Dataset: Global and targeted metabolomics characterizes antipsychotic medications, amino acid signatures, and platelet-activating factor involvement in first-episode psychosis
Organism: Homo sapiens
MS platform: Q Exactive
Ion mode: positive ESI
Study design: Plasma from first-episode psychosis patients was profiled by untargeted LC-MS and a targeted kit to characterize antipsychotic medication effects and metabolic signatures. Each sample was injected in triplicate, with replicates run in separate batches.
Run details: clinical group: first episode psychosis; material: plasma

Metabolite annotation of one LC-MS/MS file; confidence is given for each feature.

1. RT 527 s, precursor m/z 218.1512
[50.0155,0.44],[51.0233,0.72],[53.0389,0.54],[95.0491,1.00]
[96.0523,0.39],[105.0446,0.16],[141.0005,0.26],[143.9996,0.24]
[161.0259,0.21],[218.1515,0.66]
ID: The ion is C12H21NNaO+. Another ion of the same compound would help confirm this. (p = 0.96).
Annotated peaks: 50.0155 C4H2+• | 51.0233 C4H3+ | 53.0389 C4H5+ | 95.0491 C6H7O+ | 218.1515 precursor

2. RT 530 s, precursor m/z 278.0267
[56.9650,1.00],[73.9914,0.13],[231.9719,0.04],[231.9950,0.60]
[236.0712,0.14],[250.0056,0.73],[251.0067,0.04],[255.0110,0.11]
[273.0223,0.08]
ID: Unknown.

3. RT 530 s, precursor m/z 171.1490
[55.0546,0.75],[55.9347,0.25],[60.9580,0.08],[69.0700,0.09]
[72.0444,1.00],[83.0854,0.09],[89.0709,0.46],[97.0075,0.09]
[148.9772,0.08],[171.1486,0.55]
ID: Ion C9H19N2O+, likely [M+H]+ of C9H18N2O; structure open. (p = 0.94).
Annotated peaks: 55.0546 C4H7+ | 69.0700 C5H9+ | 72.0444 C3H6NO+ (C6H13N lost) | 83.0854 C6H11+ (C3H8N2O lost) | 89.0709 C3H9N2O+ (C6H10 lost) | 171.1486 precursor
Ranked candidates for C9H18N2O [M+H]+: 3-Cyclohexyl-1,1-dimethylurea, CN(C)C(=O)NC1CCCCC1 0.30 | N,N,4,4,6-pentamethyl-5,6-dihydro-1,3-oxazin-2-amine, CC1CC(C)(C)N=C(N(C)C)O1 0.03 | something else 0.67

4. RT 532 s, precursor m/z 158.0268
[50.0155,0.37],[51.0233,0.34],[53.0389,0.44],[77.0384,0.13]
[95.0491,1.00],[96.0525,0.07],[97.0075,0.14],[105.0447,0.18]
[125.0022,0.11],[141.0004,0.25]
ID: Formula C6H7NO2S, ion [M+H]+. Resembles Benzenesulfonamide (NS(=O)(=O)c1ccccc1) but not peak for peak; possibly an isomer.
Annotated peaks: 50.0155 C4H2+• | 51.0233 C4H3+ | 53.0389 C4H5+ | 77.0384 C6H5+ (H3NO2S lost) | 95.0491 C6H7O+ (HNOS lost)

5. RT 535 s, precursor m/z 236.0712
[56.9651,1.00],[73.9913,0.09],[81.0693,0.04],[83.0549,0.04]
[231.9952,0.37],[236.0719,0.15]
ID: No annotation.

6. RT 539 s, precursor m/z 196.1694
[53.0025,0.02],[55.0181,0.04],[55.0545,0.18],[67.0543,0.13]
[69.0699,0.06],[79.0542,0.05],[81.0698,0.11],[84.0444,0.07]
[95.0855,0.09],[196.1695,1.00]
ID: Ion C12H22NO+, likely [M+H]+ of C12H21NO; structure open. (p = 0.75).
Annotated peaks: 53.0025 C3HO+ | 55.0181 C3H3O+ | 55.0545 C4H7+ | 67.0543 C5H7+ | 69.0699 C5H9+ | 79.0542 C6H7+ | 81.0698 C6H9+ | 84.0444 C4H6NO+ | 95.0855 C7H11+ | 196.1695 precursor
Ranked candidates for C12H21NO [M+H]+: 5-[(E)-oct-1-enyl]pyrrolidin-2-one, CCCCCCC=CC1CCC(=O)N1 0.17 | something else 0.83

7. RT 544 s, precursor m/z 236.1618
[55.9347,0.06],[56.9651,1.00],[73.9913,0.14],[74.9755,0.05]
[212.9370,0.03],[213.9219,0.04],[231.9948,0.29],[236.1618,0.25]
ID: No annotation.

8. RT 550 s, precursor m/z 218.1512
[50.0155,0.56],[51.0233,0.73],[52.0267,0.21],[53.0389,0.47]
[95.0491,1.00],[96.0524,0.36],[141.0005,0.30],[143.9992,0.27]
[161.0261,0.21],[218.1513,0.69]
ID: The ion is C12H21NNaO+. Another ion of the same compound would help confirm this. (p = 0.97).
Annotated peaks: 50.0155 C4H2+• | 51.0233 C4H3+ | 53.0389 C4H5+ | 95.0491 C6H7O+ | 218.1513 precursor

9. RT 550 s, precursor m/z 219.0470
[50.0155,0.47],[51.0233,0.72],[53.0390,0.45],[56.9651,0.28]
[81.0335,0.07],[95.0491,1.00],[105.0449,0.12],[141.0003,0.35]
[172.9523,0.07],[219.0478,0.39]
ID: Best structure, with high confidence: Diphenylsulfone, O=S(=O)(c1ccccc1)c1ccccc1 (C12H10O2S, [M+H]+). Likely class: Benzene and substituted derivatives. (p = 0.92).
Annotated peaks: 50.0155 C4H2+• | 51.0233 C4H3+ | 53.0390 C4H5+ | 81.0335 C5H5O+ | 95.0491 C6H7O+ | 141.0003 C6H5O2S+ from *S(=O)(=O)c1ccccc1 | 219.0478 precursor
Ranked candidates for C12H10O2S [M+H]+: Diphenylsulfone, O=S(=O)(c1ccccc1)c1ccccc1 0.92 | something else 0.08

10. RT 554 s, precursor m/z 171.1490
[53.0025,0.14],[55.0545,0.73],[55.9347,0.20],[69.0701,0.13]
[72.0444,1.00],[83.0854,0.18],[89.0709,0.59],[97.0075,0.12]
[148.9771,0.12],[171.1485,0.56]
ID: Ion C9H19N2O+, likely [M+H]+ of C9H18N2O; structure open. (p = 0.95).
Annotated peaks: 53.0025 C3HO+ | 55.0545 C4H7+ | 69.0701 C5H9+ | 72.0444 C3H6NO+ (C6H13N lost) | 83.0854 C6H11+ (C3H8N2O lost) | 89.0709 C3H9N2O+ (C6H10 lost) | 171.1485 precursor
Ranked candidates for C9H18N2O [M+H]+: 3-Cyclohexyl-1,1-dimethylurea, CN(C)C(=O)NC1CCCCC1 0.31 | N,N,4,4,6-pentamethyl-5,6-dihydro-1,3-oxazin-2-amine, CC1CC(C)(C)N=C(N(C)C)O1 0.03 | something else 0.66

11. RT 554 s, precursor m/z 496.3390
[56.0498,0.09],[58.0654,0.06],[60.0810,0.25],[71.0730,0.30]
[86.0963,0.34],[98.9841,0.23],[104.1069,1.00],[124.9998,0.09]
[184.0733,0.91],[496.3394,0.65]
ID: Fragments are those of a lysophosphatidylcholine. Mass fits LPC 16:0, C24H50NO7P, as [M+H]+.
Annotated peaks: 56.0498 C3H6N+ | 58.0654 C3H8N+ | 60.0810 C3H10N+ | 86.0963 C5H12N+ | 98.9841 H4O4P+ | 104.1069 C5H14NO+ | 124.9998 C2H6O4P+ | 184.0733 C5H15NO4P+ | 496.3394 precursor

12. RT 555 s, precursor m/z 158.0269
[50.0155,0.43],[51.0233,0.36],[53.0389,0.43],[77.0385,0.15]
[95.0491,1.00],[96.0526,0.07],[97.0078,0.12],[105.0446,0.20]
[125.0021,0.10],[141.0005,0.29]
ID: [M+H]+ of C6H7NO2S. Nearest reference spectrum Benzenesulfonamide, NS(=O)(=O)c1ccccc1; the fit is partial, so an isomer is as likely.
Annotated peaks: 50.0155 C4H2+• | 51.0233 C4H3+ | 53.0389 C4H5+ | 77.0385 C6H5+ (H3NO2S lost) | 95.0491 C6H7O+ (HNOS lost)

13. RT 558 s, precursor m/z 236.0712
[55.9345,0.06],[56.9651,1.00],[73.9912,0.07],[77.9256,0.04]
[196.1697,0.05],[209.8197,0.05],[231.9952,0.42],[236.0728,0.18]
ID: Not annotated.

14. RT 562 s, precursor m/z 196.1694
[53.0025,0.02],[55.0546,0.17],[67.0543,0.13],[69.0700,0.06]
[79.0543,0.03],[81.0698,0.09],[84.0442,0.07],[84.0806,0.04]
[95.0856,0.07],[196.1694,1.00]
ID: Ion C12H22NO+, likely [M+H]+ of C12H21NO; structure open. (p = 0.75).
Annotated peaks: 53.0025 C3HO+ | 55.0546 C4H7+ | 67.0543 C5H7+ | 69.0700 C5H9+ | 79.0543 C6H7+ | 81.0698 C6H9+ | 84.0442 C4H6NO+ | 84.0806 C5H10N+ | 95.0856 C7H11+ | 196.1694 precursor
Ranked candidates for C12H21NO [M+H]+: 5-[(E)-oct-1-enyl]pyrrolidin-2-one, CCCCCCC=CC1CCC(=O)N1 0.16 | something else 0.84

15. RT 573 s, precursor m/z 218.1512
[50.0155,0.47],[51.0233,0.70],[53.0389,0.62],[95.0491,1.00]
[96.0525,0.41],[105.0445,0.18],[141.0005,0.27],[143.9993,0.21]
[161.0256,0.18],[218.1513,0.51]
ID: The ion is C12H21NNaO+. Another ion of the same compound would help confirm this. (p = 0.93).
Annotated peaks: 50.0155 C4H2+• | 51.0233 C4H3+ | 53.0389 C4H5+ | 95.0491 C6H7O+ | 218.1513 precursor

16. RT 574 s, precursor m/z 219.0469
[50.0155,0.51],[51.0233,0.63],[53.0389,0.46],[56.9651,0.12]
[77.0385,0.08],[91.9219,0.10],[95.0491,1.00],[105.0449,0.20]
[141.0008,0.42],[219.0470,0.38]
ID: Best structure, with high confidence: Diphenylsulfone, O=S(=O)(c1ccccc1)c1ccccc1 (C12H10O2S, [M+H]+). Likely class: Benzene and substituted derivatives. (p = 0.92).
Annotated peaks: 50.0155 C4H2+• | 51.0233 C4H3+ | 53.0389 C4H5+ | 77.0385 C6H5+ phenyl | 95.0491 C6H7O+ | 141.0008 C6H5O2S+ from *S(=O)(=O)c1ccccc1 | 219.0470 precursor
Ranked candidates for C12H10O2S [M+H]+: Diphenylsulfone, O=S(=O)(c1ccccc1)c1ccccc1 0.92 | something else 0.08

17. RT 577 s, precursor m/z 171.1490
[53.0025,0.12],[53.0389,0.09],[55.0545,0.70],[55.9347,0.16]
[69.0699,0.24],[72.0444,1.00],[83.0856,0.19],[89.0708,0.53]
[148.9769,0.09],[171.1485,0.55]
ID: Ion C9H19N2O+, likely [M+H]+ of C9H18N2O; structure open. (p = 0.94).
Annotated peaks: 53.0025 C3HO+ | 53.0389 C4H5+ | 55.0545 C4H7+ | 69.0699 C5H9+ | 72.0444 C3H6NO+ (C6H13N lost) | 83.0856 C6H11+ (C3H8N2O lost) | 89.0708 C3H9N2O+ (C6H10 lost) | 171.1485 precursor
Ranked candidates for C9H18N2O [M+H]+: 3-Cyclohexyl-1,1-dimethylurea, CN(C)C(=O)NC1CCCCC1 0.31 | N,N,4,4,6-pentamethyl-5,6-dihydro-1,3-oxazin-2-amine, CC1CC(C)(C)N=C(N(C)C)O1 0.03 | something else 0.66

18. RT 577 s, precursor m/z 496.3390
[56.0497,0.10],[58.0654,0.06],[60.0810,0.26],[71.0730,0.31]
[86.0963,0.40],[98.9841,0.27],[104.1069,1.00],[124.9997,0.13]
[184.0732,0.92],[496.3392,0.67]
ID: Fragments are those of a lysophosphatidylcholine. Mass fits LPC 16:0, C24H50NO7P, as [M+H]+.
Annotated peaks: 56.0497 C3H6N+ | 58.0654 C3H8N+ | 60.0810 C3H10N+ | 86.0963 C5H12N+ | 98.9841 H4O4P+ | 104.1069 C5H14NO+ | 124.9997 C2H6O4P+ | 184.0732 C5H15NO4P+ | 496.3392 precursor

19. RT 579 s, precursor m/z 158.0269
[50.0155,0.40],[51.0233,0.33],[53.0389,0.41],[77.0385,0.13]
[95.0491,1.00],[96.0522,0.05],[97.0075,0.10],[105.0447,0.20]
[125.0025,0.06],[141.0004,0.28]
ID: Tentative: Benzenesulfonamide (C6H7NO2S, [M+H]+), NS(=O)(=O)c1ccccc1, or a close isomer.
Annotated peaks: 50.0155 C4H2+• | 51.0233 C4H3+ | 53.0389 C4H5+ | 77.0385 C6H5+ (H3NO2S lost) | 95.0491 C6H7O+ (HNOS lost)

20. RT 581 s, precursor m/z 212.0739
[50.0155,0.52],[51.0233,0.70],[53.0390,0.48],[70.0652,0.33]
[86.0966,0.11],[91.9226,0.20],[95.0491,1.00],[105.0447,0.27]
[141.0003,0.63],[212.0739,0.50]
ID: Best ion formula, uncertain: C10H14NO2S+. (p = 0.54).
Annotated peaks: 50.0155 C4H2+• | 51.0233 C4H3+ | 53.0390 C4H5+ | 70.0652 C4H8N+ | 95.0491 C6H7O+ | 141.0003 C6H5O2S+ (C4H9N lost) | 212.0739 precursor
Ranked candidates for C10H13NO2S [M+H]+: 1-(benzenesulfonyl)pyrrolidine, O=S(=O)(c1ccccc1)N1CCCC1 0.44 | something else 0.56

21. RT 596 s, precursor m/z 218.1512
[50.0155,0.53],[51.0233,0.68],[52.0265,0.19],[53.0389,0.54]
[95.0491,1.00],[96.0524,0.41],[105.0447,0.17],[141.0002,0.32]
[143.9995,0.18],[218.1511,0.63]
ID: The ion is C12H21NNaO+. Another ion of the same compound would help confirm this. (p = 0.98).
Annotated peaks: 50.0155 C4H2+• | 51.0233 C4H3+ | 53.0389 C4H5+ | 95.0491 C6H7O+ | 218.1511 precursor

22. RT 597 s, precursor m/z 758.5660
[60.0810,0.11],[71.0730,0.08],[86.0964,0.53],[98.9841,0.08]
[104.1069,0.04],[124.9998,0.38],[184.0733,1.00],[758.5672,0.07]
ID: [M+H]+ of PC 34:2, C42H80NO8P (rule-based lipid annotation).
Annotated peaks: 60.0810 C3H10N+ | 86.0964 C5H12N+ | 98.9841 H4O4P+ | 104.1069 C5H14NO+ | 124.9998 C2H6O4P+ | 184.0733 C5H15NO4P+ | 758.5672 precursor

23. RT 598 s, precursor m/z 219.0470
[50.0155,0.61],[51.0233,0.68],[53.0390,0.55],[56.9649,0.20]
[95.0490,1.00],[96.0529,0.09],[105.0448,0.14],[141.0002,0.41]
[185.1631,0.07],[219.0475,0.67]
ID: Best structure, with high confidence: Diphenylsulfone, O=S(=O)(c1ccccc1)c1ccccc1 (C12H10O2S, [M+H]+). (p = 0.93).
Annotated peaks: 50.0155 C4H2+• | 51.0233 C4H3+ | 53.0390 C4H5+ | 95.0490 C6H7O+ | 141.0002 C6H5O2S+ from *S(=O)(=O)c1ccccc1 | 219.0475 precursor
Ranked candidates for C12H10O2S [M+H]+: Diphenylsulfone, O=S(=O)(c1ccccc1)c1ccccc1 0.93 | something else 0.07

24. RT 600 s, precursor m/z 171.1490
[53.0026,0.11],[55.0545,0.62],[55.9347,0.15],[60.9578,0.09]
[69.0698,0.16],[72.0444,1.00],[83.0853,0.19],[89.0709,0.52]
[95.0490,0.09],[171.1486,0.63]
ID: Ion C9H19N2O+, likely [M+H]+ of C9H18N2O; structure open. (p = 0.95).
Annotated peaks: 53.0026 C3HO+ | 55.0545 C4H7+ | 69.0698 C5H9+ | 72.0444 C3H6NO+ (C6H13N lost) | 83.0853 C6H11+ (C3H8N2O lost) | 89.0709 C3H9N2O+ (C6H10 lost) | 171.1486 precursor
Ranked candidates for C9H18N2O [M+H]+: 3-Cyclohexyl-1,1-dimethylurea, CN(C)C(=O)NC1CCCCC1 0.39 | something else 0.61

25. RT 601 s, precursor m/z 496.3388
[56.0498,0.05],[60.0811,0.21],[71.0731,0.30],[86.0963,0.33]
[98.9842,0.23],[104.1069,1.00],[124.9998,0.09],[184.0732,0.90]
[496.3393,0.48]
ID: Lipid: LPC 16:0 (C24H50NO7P, [M+H]+).
Annotated peaks: 56.0498 C3H6N+ | 60.0811 C3H10N+ | 86.0963 C5H12N+ | 98.9842 H4O4P+ | 104.1069 C5H14NO+ | 124.9998 C2H6O4P+ | 184.0732 C5H15NO4P+ | 496.3393 precursor

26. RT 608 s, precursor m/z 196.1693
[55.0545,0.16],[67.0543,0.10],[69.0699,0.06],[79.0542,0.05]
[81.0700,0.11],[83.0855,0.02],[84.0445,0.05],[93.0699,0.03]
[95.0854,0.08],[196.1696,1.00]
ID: Ion C12H22NO+, likely [M+H]+ of C12H21NO; structure open. (p = 0.75).
Annotated peaks: 55.0545 C4H7+ | 67.0543 C5H7+ | 69.0699 C5H9+ | 79.0542 C6H7+ | 81.0700 C6H9+ | 83.0855 C6H11+ | 84.0445 C4H6NO+ | 93.0699 C7H9+ | 95.0854 C7H11+ | 196.1696 precursor
Ranked candidates for C12H21NO [M+H]+: 5-[(E)-oct-1-enyl]pyrrolidin-2-one, CCCCCCC=CC1CCC(=O)N1 0.17 | something else 0.83

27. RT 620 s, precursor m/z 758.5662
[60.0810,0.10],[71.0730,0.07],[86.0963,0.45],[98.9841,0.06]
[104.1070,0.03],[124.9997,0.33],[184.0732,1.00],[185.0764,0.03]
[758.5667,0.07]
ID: PC 34:2, C42H80NO8P, [M+H]+; phosphatidylcholine by its class-specific fragments.
Annotated peaks: 60.0810 C3H10N+ | 86.0963 C5H12N+ | 98.9841 H4O4P+ | 124.9997 C2H6O4P+ | 184.0732 C5H15NO4P+ | 758.5667 precursor

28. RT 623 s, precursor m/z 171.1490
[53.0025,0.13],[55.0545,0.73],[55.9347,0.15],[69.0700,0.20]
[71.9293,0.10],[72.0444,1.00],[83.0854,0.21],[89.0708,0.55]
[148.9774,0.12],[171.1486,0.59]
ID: Ion C9H19N2O+, likely [M+H]+ of C9H18N2O; structure open. (p = 0.94).
Annotated peaks: 53.0025 C3HO+ | 55.0545 C4H7+ | 69.0700 C5H9+ | 72.0444 C3H6NO+ (C6H13N lost) | 83.0854 C6H11+ (C3H8N2O lost) | 89.0708 C3H9N2O+ (C6H10 lost) | 171.1486 precursor
Ranked candidates for C9H18N2O [M+H]+: 3-Cyclohexyl-1,1-dimethylurea, CN(C)C(=O)NC1CCCCC1 0.39 | something else 0.61

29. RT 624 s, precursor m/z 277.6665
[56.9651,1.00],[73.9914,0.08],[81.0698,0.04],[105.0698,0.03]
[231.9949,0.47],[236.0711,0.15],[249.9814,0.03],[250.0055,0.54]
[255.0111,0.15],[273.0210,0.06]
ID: No confident match or formula.

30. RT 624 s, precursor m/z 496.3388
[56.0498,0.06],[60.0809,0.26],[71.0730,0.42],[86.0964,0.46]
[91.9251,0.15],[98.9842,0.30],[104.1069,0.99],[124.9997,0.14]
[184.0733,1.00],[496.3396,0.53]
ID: Level 3: LPC 16:0 | C24H50NO7P | [M+H]+.
Annotated peaks: 56.0498 C3H6N+ | 60.0809 C3H10N+ | 86.0964 C5H12N+ | 98.9842 H4O4P+ | 104.1069 C5H14NO+ | 124.9997 C2H6O4P+ | 184.0733 C5H15NO4P+ | 496.3396 precursor

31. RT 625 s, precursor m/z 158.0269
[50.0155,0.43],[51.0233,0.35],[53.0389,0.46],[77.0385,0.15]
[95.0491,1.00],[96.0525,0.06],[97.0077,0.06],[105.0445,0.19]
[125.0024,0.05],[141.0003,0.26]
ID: C6H7NO2S, seen as [M+H]+. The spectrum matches Benzenesulfonamide, NS(=O)(=O)c1ccccc1 (MSI level 2).
Annotated peaks: 50.0155 C4H2+• | 51.0233 C4H3+ | 53.0389 C4H5+ | 77.0385 C6H5+ phenyl | 95.0491 C6H7O+ (HNOS lost)

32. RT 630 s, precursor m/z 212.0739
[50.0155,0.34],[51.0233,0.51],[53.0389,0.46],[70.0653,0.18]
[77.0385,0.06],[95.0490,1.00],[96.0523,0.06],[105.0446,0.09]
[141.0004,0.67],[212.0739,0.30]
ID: Best ion formula, uncertain: C10H14NO2S+. (p = 0.54).
Annotated peaks: 50.0155 C4H2+• | 51.0233 C4H3+ | 53.0389 C4H5+ | 70.0653 C4H8N+ | 77.0385 C6H5+ | 95.0490 C6H7O+ | 141.0004 C6H5O2S+ (C4H9N lost) | 212.0739 precursor
Ranked candidates for C10H13NO2S [M+H]+: 1-(benzenesulfonyl)pyrrolidine, O=S(=O)(c1ccccc1)N1CCCC1 0.44 | something else 0.56

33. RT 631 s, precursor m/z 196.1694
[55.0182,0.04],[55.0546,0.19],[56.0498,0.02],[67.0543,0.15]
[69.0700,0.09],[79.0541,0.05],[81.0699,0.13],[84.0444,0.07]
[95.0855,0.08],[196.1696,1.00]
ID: Ion C12H22NO+, likely [M+H]+ of C12H21NO; structure open. (p = 0.75).
Annotated peaks: 55.0182 C3H3O+ | 55.0546 C4H7+ | 56.0498 C3H6N+ | 67.0543 C5H7+ | 69.0700 C5H9+ | 79.0541 C6H7+ | 81.0699 C6H9+ | 84.0444 C4H6NO+ | 95.0855 C7H11+ | 196.1696 precursor
Ranked candidates for C12H21NO [M+H]+: 5-[(E)-oct-1-enyl]pyrrolidin-2-one, CCCCCCC=CC1CCC(=O)N1 0.17 | something else 0.83

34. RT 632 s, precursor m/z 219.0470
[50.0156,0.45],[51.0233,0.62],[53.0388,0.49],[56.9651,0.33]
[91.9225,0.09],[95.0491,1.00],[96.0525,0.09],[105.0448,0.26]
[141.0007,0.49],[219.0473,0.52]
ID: Best structure, with high confidence: Diphenylsulfone, O=S(=O)(c1ccccc1)c1ccccc1 (C12H10O2S, [M+H]+). (p = 0.92).
Annotated peaks: 50.0156 C4H2+• | 51.0233 C4H3+ | 53.0388 C4H5+ | 95.0491 C6H7O+ | 141.0007 C6H5O2S+ from *S(=O)(=O)c1ccccc1 | 219.0473 precursor
Ranked candidates for C12H10O2S [M+H]+: Diphenylsulfone, O=S(=O)(c1ccccc1)c1ccccc1 0.92 | something else 0.08

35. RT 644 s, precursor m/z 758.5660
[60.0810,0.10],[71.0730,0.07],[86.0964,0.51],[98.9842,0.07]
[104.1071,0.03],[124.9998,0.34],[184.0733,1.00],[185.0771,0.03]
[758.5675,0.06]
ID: phosphatidylcholine; PC 34:2; C42H80NO8P; [M+H]+.
Annotated peaks: 60.0810 C3H10N+ | 86.0964 C5H12N+ | 98.9842 H4O4P+ | 124.9998 C2H6O4P+ | 184.0733 C5H15NO4P+ | 758.5675 precursor

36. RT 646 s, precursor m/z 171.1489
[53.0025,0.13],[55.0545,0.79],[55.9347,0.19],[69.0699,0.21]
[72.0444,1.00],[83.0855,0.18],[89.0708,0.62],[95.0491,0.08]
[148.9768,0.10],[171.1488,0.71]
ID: Ion C9H19N2O+, likely [M+H]+ of C9H18N2O; structure open. (p = 0.95).
Annotated peaks: 53.0025 C3HO+ | 55.0545 C4H7+ | 69.0699 C5H9+ | 72.0444 C3H6NO+ (C6H13N lost) | 83.0855 C6H11+ (C3H8N2O lost) | 89.0708 C3H9N2O+ (C6H10 lost) | 171.1488 precursor
Ranked candidates for C9H18N2O [M+H]+: 3-Cyclohexyl-1,1-dimethylurea, CN(C)C(=O)NC1CCCCC1 0.31 | N,N,4,4,6-pentamethyl-5,6-dihydro-1,3-oxazin-2-amine, CC1CC(C)(C)N=C(N(C)C)O1 0.03 | something else 0.66

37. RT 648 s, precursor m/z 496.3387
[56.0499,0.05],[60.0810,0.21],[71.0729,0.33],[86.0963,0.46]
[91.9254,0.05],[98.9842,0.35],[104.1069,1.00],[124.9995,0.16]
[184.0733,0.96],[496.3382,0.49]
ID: Level 3: LPC 16:0 | C24H50NO7P | [M+H]+.
Annotated peaks: 56.0499 C3H6N+ | 60.0810 C3H10N+ | 86.0963 C5H12N+ | 98.9842 H4O4P+ | 104.1069 C5H14NO+ | 124.9995 C2H6O4P+ | 184.0733 C5H15NO4P+ | 496.3382 precursor

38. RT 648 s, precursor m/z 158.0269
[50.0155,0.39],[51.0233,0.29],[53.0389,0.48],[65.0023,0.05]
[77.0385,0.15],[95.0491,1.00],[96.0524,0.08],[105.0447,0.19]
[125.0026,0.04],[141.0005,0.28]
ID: [M+H]+, C6H7NO2S, NS(=O)(=O)c1ccccc1, Benzenesulfonamide [level 2].
Annotated peaks: 50.0155 C4H2+• | 51.0233 C4H3+ | 53.0389 C4H5+ | 65.0023 C4HO+ (C2H7NOS lost) | 77.0385 C6H5+ phenyl | 95.0491 C6H7O+ (HNOS lost)
